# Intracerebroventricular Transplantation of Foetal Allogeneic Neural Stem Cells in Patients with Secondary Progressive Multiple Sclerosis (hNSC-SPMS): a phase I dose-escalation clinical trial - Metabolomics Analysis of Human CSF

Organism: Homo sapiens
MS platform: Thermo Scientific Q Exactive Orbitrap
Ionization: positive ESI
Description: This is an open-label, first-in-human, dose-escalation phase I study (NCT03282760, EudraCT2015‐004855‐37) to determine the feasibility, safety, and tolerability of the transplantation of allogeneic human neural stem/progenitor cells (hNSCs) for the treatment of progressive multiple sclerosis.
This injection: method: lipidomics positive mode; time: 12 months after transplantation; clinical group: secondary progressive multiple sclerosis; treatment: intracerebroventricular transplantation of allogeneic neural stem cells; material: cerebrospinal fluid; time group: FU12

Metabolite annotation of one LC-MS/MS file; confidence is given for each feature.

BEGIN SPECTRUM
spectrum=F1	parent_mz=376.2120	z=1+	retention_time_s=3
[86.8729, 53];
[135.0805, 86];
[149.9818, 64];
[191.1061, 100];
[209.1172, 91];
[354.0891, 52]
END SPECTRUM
Composition C21H30NO5+; not identified further. Confidence 1.00.
Assigned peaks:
135.0805 C9H11O+
191.1061 C12H15O2+
209.1172 C12H17O3+

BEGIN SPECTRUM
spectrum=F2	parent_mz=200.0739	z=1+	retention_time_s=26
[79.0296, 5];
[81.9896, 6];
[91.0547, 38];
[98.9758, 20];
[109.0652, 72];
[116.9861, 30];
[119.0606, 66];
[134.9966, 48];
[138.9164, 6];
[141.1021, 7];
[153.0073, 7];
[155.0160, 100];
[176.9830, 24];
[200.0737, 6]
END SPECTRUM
Composition C9H14NO2S+; not identified further. Likely class: Benzene and substituted derivatives. Confidence 0.99.
Assigned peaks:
91.0547 C7H7+
109.0652 C7H9O+
155.0160 C7H7O2S+
200.0737 C9H14NO2S+ precursor

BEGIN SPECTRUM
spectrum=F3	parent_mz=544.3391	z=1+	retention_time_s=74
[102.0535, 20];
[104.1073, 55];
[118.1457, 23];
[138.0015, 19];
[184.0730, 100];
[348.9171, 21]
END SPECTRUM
Fragments are those of a lysophosphatidylcholine. Mass fits LPC 20:4, C28H50NO7P, as [M+H]+.
Assigned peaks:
104.1073 C5H14NO+
184.0730 C5H15NO4P+

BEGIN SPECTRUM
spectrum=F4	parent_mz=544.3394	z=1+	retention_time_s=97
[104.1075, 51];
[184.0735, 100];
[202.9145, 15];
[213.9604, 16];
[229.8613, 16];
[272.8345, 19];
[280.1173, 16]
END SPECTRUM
Lipid: LPC 20:4 (C28H50NO7P, [M+H]+).
Assigned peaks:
104.1075 C5H14NO+
184.0735 C5H15NO4P+

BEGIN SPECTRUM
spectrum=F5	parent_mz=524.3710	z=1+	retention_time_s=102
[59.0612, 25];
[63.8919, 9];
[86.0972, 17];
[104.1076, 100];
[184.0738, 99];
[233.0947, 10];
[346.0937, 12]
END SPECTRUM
lysophosphatidylcholine; LPC 18:0; C26H54NO7P; [M+H]+. Branching and the place of the chain on the backbone are not determined.
Assigned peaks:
86.0972 C5H12N+
104.1076 C5H14NO+
184.0738 C5H15NO4P+
233.0947 C10H18O4P+

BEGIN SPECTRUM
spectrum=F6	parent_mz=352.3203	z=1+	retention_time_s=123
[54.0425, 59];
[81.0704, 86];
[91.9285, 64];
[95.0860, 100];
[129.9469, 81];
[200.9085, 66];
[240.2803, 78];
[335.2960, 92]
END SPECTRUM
Composition C22H42NO2+; not identified further. Confidence 0.97.
Assigned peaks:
81.0704 C6H9+
95.0860 C7H11+
335.2960 C22H39O2+

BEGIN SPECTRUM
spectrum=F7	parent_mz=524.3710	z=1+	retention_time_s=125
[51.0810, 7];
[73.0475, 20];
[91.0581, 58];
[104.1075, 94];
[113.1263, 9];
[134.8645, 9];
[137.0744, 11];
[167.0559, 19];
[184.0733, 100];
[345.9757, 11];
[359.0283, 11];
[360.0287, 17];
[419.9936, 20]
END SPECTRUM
lysophosphatidylcholine; LPC 18:0; C26H54NO7P; [M+H]+. The spectrum gives chain length, not branching or attachment site.
Assigned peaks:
104.1075 C5H14NO+
184.0733 C5H15NO4P+

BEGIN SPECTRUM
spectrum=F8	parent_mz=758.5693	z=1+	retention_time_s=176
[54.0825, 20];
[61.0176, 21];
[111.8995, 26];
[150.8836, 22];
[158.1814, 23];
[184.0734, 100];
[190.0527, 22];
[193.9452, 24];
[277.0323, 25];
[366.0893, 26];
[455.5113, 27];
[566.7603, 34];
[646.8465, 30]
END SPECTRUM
Level 3: PC 34:2 | C42H80NO8P | [M+H]+.
Assigned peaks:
184.0734 C5H15NO4P+

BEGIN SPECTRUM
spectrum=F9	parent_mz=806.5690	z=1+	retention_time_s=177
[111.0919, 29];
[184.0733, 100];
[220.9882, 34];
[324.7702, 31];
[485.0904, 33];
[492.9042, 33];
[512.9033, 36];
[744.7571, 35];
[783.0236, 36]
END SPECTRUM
[M+H]+ of PC 38:6, C46H80NO8P (rule-based lipid annotation).
Assigned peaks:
184.0733 C5H15NO4P+

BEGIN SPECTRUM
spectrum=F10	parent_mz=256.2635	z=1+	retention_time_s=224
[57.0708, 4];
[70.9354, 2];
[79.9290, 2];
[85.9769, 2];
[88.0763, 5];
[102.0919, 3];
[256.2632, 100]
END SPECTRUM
Composition C16H34NO+; not identified further. Confidence 0.99.
Assigned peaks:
57.0708 C4H9+
88.0763 C4H10NO+
102.0919 C5H12NO+
256.2632 C16H34NO+ precursor
Chance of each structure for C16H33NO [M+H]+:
4-Dodecylmorpholine, CCCCCCCCCCCCN1CCOCC1 0.28
Palmitamide, CCCCCCCCCCCCCCCC(N)=O 0.12
not listed 0.60

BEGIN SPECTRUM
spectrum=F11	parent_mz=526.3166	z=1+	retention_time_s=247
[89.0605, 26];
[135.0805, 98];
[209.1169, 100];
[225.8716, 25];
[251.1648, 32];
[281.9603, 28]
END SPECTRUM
C31H44NO6+; most likely C31H40O6 as [M+NH4]+. No structure assigned. Likely class: Benzene and substituted derivatives. Confidence 0.95.
Assigned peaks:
135.0805 C9H11O+
209.1169 C12H17O3+
251.1648 C15H23O3+
